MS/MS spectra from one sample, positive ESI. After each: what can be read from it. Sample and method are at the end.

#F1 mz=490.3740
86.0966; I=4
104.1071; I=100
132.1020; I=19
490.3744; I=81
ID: Ion formula C26H52NO7+; adduct and structure open. (p = 0.99). Elutes at 10.8 min.

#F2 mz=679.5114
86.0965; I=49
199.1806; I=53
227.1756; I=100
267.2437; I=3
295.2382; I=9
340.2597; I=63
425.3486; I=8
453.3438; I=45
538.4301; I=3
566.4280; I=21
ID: Ion formula C36H67N6O6+; adduct and structure open. Likely class: Carboxylic acids and derivatives. (p = 0.99). Elutes at 11.0 min.

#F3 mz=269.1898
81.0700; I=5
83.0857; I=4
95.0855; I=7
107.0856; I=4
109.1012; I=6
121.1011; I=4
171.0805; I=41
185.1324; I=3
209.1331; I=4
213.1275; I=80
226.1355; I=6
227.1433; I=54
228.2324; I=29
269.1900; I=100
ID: Ion formula C19H25O+; adduct and structure open. (p = 0.99). Elutes at 10.8 min.
Candidates for C19H24O [M+H]+, with the chance of each: CC1CCCC2(C)C1=CC(=O)c1cc(C(C)C)ccc12: 10%; none of these: 90%

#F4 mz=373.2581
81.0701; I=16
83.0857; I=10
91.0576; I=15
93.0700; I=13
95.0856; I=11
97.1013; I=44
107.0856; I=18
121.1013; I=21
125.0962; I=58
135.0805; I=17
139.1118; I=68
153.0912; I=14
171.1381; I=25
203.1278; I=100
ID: C20H37O6+; most likely C20H36O6 as [M+H]+. No structure assigned. Likely class: Fatty Acyls. (p = 1.00). Elutes at 10.9 min.

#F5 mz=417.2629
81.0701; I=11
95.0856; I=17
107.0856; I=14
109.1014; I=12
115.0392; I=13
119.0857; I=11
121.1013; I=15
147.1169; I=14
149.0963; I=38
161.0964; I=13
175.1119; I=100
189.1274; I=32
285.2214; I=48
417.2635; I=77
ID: Ion formula C25H37O5+; adduct and structure open. Likely class: Prenol lipids. (p = 1.00). Elutes at 10.9 min.

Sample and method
Source given for the study: environmental samples
Mass spectrometer: Q Exactive
Material: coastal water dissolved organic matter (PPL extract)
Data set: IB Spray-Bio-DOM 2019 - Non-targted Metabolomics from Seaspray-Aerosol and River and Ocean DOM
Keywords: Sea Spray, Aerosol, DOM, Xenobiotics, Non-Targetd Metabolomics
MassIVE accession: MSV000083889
